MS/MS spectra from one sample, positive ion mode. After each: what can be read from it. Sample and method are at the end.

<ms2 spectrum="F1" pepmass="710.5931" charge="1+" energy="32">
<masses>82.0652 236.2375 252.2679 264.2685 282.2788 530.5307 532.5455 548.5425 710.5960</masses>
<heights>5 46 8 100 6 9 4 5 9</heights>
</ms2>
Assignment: Likely formula C42H81NO8 ([M+H-H2O]+, ion C42H80NO7+). Retention time: 1095 s.
Fragment ions: m/z 82.0652 C5H8N+; m/z 236.2375 C16H30N+; m/z 252.2679 C17H34N+; m/z 264.2685 C18H34N+; m/z 282.2788 C18H36NO+; m/z 530.5307 C36H68NO+; m/z 532.5455 C36H70NO+; m/z 548.5425 C36H70NO2+; m/z 710.5960 C42H80NO7+ (precursor)

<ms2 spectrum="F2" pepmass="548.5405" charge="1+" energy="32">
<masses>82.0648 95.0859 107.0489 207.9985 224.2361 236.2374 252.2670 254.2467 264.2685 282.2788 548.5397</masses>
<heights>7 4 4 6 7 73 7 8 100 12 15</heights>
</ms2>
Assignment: Cer 36:1;O2, C36H71NO3, [M+H-H2O]+; ceramide by its class-specific fragments. Retention time: 1095 s.
Fragment ions: m/z 82.0648 C5H8N+; m/z 95.0859 C7H11+; m/z 107.0489 C7H7O+; m/z 236.2374 C16H30N+; m/z 264.2685 C18H34N+; m/z 282.2788 C18H36NO+; m/z 548.5397 C36H70NO2+ (precursor)

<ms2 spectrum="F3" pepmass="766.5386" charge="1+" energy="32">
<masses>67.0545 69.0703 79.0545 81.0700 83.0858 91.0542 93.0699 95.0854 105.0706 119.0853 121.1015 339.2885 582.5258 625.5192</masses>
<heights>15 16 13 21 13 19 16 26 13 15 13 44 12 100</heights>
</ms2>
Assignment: The ion is C43H77NO8P+. Retention time: 1097 s.
Fragment ions: m/z 67.0545 C5H7+; m/z 69.0703 C5H9+; m/z 79.0545 C6H7+; m/z 81.0700 C6H9+; m/z 83.0858 C6H11+; m/z 91.0542 C7H7+; m/z 93.0699 C7H9+; m/z 95.0854 C7H11+; m/z 105.0706 C8H9+; m/z 119.0853 C9H11+; m/z 121.1015 C9H13+; m/z 339.2885 C21H39O3+; m/z 582.5258 C39H68NO2+; m/z 625.5192 C41H69O4+

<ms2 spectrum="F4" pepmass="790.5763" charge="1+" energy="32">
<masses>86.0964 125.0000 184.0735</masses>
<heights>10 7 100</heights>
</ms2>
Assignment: Lipid PC O-38:7 (C46H80NO7P, [M+H]+); chains and positions are not fixed. Retention time: 1098 s.
Fragment ions: m/z 86.0964 C5H12N+; m/z 125.0000 C2H6O4P+; m/z 184.0735 C5H15NO4P+

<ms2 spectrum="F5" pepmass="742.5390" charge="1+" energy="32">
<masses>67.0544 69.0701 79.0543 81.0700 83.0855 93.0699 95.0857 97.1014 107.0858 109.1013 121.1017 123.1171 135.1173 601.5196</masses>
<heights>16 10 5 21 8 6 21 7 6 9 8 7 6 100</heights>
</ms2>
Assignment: The ion is C41H77NO8P+. Likely class: Glycerophospholipids. Retention time: 1100 s.
Fragment ions: m/z 67.0544 C5H7+; m/z 69.0701 C5H9+; m/z 79.0543 C6H7+; m/z 81.0700 C6H9+; m/z 83.0855 C6H11+; m/z 93.0699 C7H9+; m/z 95.0857 C7H11+; m/z 97.1014 C7H13+; m/z 107.0858 C8H11+; m/z 109.1013 C8H13+; m/z 121.1017 C9H13+; m/z 123.1171 C9H15+; m/z 135.1173 C10H15+; m/z 601.5196 C39H69O4+

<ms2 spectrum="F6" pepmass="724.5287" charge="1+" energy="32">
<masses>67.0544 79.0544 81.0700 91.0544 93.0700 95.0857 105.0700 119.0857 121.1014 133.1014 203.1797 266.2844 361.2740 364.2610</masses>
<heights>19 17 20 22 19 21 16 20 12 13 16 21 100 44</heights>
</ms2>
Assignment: The ion is C41H75NO7P+. Likely class: Glycerophospholipids. Retention time: 1106 s.
Fragment ions: m/z 67.0544 C5H7+; m/z 79.0544 C6H7+; m/z 81.0700 C6H9+; m/z 91.0544 C7H7+; m/z 93.0700 C7H9+; m/z 95.0857 C7H11+; m/z 105.0700 C8H9+; m/z 119.0857 C9H11+; m/z 121.1014 C9H13+; m/z 133.1014 C10H13+; m/z 203.1797 C15H23+; m/z 266.2844 C18H36N+; m/z 361.2740 C23H37O3+; m/z 364.2610 C18H39NO4P+

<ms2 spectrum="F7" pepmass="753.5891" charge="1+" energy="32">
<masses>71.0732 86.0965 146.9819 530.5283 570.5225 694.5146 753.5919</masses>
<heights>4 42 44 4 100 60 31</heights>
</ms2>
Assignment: The ion is C41H83N2NaO6P+. Likely class: Sphingolipids. Retention time: 1107 s.
Fragment ions: m/z 86.0965 C5H12N+; m/z 146.9819 C2H5NaO4P+; m/z 570.5225 C36H69NNaO2+; m/z 694.5146 C38H74NNaO6P+ (loss of C3H9N); m/z 753.5919 C41H83N2NaO6P+ (precursor)

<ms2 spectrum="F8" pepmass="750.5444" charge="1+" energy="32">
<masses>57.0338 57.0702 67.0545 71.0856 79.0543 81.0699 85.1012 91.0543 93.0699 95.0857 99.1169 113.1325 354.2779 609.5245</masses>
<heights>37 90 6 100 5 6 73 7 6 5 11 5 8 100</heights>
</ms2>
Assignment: The ion is C43H77NO7P+. Likely class: Glycerophospholipids. Retention time: 1107 s.
Fragment ions: m/z 57.0338 C3H5O+; m/z 57.0702 C4H9+; m/z 67.0545 C5H7+; m/z 71.0856 C5H11+; m/z 79.0543 C6H7+; m/z 81.0699 C6H9+; m/z 85.1012 C6H13+; m/z 91.0543 C7H7+; m/z 93.0699 C7H9+; m/z 95.0857 C7H11+; m/z 99.1169 C7H15+; m/z 113.1325 C8H17+; m/z 354.2779 C17H41NO4P+; m/z 609.5245 C41H69O3+

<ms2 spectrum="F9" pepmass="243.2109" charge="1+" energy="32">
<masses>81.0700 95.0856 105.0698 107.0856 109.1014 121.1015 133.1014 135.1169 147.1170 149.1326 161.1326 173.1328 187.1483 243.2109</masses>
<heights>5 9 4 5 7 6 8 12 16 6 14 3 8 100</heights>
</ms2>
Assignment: The ion is C18H27+. Retention time: 1107 s.
Fragment ions: m/z 81.0700 C6H9+; m/z 95.0856 C7H11+; m/z 105.0698 C8H9+; m/z 107.0856 C8H11+; m/z 109.1014 C8H13+; m/z 121.1015 C9H13+; m/z 133.1014 C10H13+; m/z 135.1169 C10H15+; m/z 147.1170 C11H15+ (loss of C7H12); m/z 149.1326 C11H17+ (loss of C7H10); m/z 161.1326 C12H17+ (loss of C6H10); m/z 173.1328 C13H17+ (loss of C5H10); m/z 187.1483 C14H19+ (loss of C4H8); m/z 243.2109 C18H27+ (precursor)

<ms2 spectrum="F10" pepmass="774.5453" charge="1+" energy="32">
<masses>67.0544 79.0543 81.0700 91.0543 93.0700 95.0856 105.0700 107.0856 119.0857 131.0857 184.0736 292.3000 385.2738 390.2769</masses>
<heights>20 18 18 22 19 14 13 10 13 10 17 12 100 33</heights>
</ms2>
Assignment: The ion is C45H77NO7P+. Retention time: 1108 s.
Fragment ions: m/z 67.0544 C5H7+; m/z 79.0543 C6H7+; m/z 81.0700 C6H9+; m/z 91.0543 C7H7+; m/z 93.0700 C7H9+; m/z 95.0856 C7H11+; m/z 105.0700 C8H9+; m/z 107.0856 C8H11+; m/z 119.0857 C9H11+; m/z 131.0857 C10H11+; m/z 184.0736 C5H15NO4P+; m/z 292.3000 C20H38N+; m/z 385.2738 C25H37O3+; m/z 390.2769 C20H41NO4P+

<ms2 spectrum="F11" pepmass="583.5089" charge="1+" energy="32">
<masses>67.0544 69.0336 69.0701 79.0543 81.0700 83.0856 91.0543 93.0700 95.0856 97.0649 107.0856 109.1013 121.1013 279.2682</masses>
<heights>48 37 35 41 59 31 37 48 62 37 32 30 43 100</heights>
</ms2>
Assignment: Best ion formula, uncertain: C39H67O3+. Another ion of the same compound would help confirm this. Retention time: 1108 s.
Fragment ions: m/z 67.0544 C5H7+; m/z 69.0336 C4H5O+; m/z 69.0701 C5H9+; m/z 79.0543 C6H7+; m/z 81.0700 C6H9+; m/z 83.0856 C6H11+; m/z 91.0543 C7H7+; m/z 93.0700 C7H9+; m/z 95.0856 C7H11+; m/z 97.0649 C6H9O+; m/z 107.0856 C8H11+; m/z 109.1013 C8H13+; m/z 121.1013 C9H13+; m/z 279.2682 C19H35O+

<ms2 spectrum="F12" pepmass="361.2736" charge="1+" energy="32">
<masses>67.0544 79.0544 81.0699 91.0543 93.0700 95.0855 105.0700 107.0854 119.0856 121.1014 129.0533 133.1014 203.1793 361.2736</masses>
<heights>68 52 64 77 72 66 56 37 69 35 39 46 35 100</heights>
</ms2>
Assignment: The ion is C23H37O3+. Possibly formed in the source. Possibly an in-source product of F6. Retention time: 1108 s.
Fragment ions: m/z 67.0544 C5H7+; m/z 79.0544 C6H7+; m/z 81.0699 C6H9+; m/z 91.0543 C7H7+; m/z 93.0700 C7H9+; m/z 95.0855 C7H11+; m/z 105.0700 C8H9+; m/z 107.0854 C8H11+; m/z 119.0856 C9H11+; m/z 121.1014 C9H13+; m/z 133.1014 C10H13+; m/z 203.1793 C15H23+; m/z 361.2736 C23H37O3+ (precursor)

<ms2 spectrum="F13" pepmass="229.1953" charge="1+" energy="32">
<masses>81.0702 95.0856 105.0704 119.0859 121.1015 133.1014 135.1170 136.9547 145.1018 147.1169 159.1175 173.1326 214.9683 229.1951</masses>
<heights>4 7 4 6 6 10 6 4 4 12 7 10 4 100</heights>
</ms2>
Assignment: The ion is C17H25+. Retention time: 1108 s.
Fragment ions: m/z 81.0702 C6H9+; m/z 95.0856 C7H11+; m/z 105.0704 C8H9+; m/z 119.0859 C9H11+; m/z 121.1015 C9H13+; m/z 133.1014 C10H13+ (loss of C7H12); m/z 135.1170 C10H15+ (loss of C7H10); m/z 145.1018 C11H13+ (loss of C6H12); m/z 147.1169 C11H15+ (loss of C6H10); m/z 159.1175 C12H15+ (loss of C5H10); m/z 173.1326 C13H17+ (loss of C4H8); m/z 229.1951 C17H25+ (precursor)

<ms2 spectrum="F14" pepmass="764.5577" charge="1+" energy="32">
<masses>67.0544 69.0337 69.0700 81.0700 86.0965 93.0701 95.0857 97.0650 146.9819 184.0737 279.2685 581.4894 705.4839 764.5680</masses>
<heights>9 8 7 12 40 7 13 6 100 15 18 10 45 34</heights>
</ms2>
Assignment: The ion is C42H80NNaO7P+. Retention time: 1108 s.
Fragment ions: m/z 67.0544 C5H7+; m/z 69.0337 C4H5O+; m/z 69.0700 C5H9+; m/z 81.0700 C6H9+; m/z 86.0965 C5H12N+; m/z 93.0701 C7H9+; m/z 95.0857 C7H11+; m/z 97.0650 C6H9O+; m/z 146.9819 C2H5NaO4P+; m/z 279.2685 C19H35O+; m/z 705.4839 C39H71NaO7P+ (loss of C3H9N)

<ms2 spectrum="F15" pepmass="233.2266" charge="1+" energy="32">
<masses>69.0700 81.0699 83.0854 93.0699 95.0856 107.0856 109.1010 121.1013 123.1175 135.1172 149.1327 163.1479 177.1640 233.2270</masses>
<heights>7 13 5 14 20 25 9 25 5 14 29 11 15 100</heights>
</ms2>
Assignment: The ion is C17H29+. Retention time: 1109 s.
Fragment ions: m/z 69.0700 C5H9+; m/z 81.0699 C6H9+; m/z 83.0854 C6H11+; m/z 93.0699 C7H9+; m/z 95.0856 C7H11+; m/z 107.0856 C8H11+; m/z 109.1010 C8H13+; m/z 121.1013 C9H13+; m/z 123.1175 C9H15+; m/z 135.1172 C10H15+ (loss of C7H14); m/z 149.1327 C11H17+ (loss of C6H12); m/z 163.1479 C12H19+ (loss of C5H10); m/z 177.1640 C13H21+ (loss of C4H8); m/z 233.2270 C17H29+ (precursor)

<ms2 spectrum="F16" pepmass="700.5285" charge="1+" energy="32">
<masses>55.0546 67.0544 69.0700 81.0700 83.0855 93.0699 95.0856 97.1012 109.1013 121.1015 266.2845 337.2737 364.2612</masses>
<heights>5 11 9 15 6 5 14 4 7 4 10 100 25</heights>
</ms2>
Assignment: The ion is C39H75NO7P+. Retention time: 1109 s.
Fragment ions: m/z 55.0546 C4H7+; m/z 67.0544 C5H7+; m/z 69.0700 C5H9+; m/z 81.0700 C6H9+; m/z 83.0855 C6H11+; m/z 93.0699 C7H9+; m/z 95.0856 C7H11+; m/z 97.1012 C7H13+; m/z 109.1013 C8H13+; m/z 121.1015 C9H13+; m/z 266.2845 C18H36N+; m/z 337.2737 C21H37O3+; m/z 364.2612 C18H39NO4P+

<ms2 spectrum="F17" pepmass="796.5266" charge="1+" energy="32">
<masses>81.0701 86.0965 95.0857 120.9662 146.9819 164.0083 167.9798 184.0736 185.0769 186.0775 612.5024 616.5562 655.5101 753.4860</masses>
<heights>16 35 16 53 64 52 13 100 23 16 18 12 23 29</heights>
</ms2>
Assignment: The ion is C45H76NNaO7P+. Likely class: Glycerophospholipids. Another ion of the same compound would help confirm this. Retention time: 1109 s.
Fragment ions: m/z 81.0701 C6H9+; m/z 86.0965 C5H12N+; m/z 95.0857 C7H11+; m/z 146.9819 C2H5NaO4P+; m/z 164.0083 C2H8NNaO4P+; m/z 655.5101 C41H70NO3P+•; m/z 753.4860 C43H71NaO7P+ (loss of C2H5N)

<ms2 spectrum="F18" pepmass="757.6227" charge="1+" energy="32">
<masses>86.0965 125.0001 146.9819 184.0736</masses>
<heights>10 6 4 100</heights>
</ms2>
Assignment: Lipid SM 38:2;O2 (C43H85N2O6P, [M+H]+); chains and positions are not fixed. Retention time: 1112 s.
Fragment ions: m/z 86.0965 C5H12N+; m/z 125.0001 C2H6O4P+; m/z 184.0736 C5H15NO4P+

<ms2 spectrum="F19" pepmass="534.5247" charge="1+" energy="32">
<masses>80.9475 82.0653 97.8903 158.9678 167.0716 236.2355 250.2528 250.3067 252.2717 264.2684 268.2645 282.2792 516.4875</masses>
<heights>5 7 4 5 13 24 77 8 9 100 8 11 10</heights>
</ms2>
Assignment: Cer 35:1;O2, C35H69NO3, [M+H-H2O]+; ceramide by its class-specific fragments. Only the total of carbons and double bonds is known. Retention time: 1112 s.
Fragment ions: m/z 82.0653 C5H8N+; m/z 250.2528 C17H32N+; m/z 264.2684 C18H34N+; m/z 268.2645 C17H34NO+; m/z 282.2792 C18H36NO+

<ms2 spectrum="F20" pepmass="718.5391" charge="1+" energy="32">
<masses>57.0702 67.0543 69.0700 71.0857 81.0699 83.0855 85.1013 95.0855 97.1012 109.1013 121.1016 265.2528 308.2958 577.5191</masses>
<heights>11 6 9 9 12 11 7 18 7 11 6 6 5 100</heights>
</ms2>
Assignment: Lipid: PE 34:1 (C39H76NO8P, [M+H]+). Only the total of carbons and double bonds is known. Retention time: 1115 s.
Fragment ions: m/z 57.0702 C4H9+; m/z 67.0543 C5H7+; m/z 69.0700 C5H9+; m/z 71.0857 C5H11+; m/z 81.0699 C6H9+; m/z 83.0855 C6H11+; m/z 85.1013 C6H13+; m/z 95.0855 C7H11+; m/z 97.1012 C7H13+; m/z 109.1013 C8H13+; m/z 121.1016 C9H13+; m/z 265.2528 C18H33O+; m/z 308.2958 C20H38NO+; m/z 577.5191 C37H69O4+

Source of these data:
Species: Homo sapiens
Acquired on: Thermo Q Exactive HF-X Orbitrap
Study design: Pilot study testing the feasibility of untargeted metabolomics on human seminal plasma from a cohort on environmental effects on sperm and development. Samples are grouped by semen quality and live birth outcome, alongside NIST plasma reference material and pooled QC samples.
Run details: material: seminal plasma; clinical group: low semen quality; birth outcome: Live birth; seminal quality: LSQ
Title: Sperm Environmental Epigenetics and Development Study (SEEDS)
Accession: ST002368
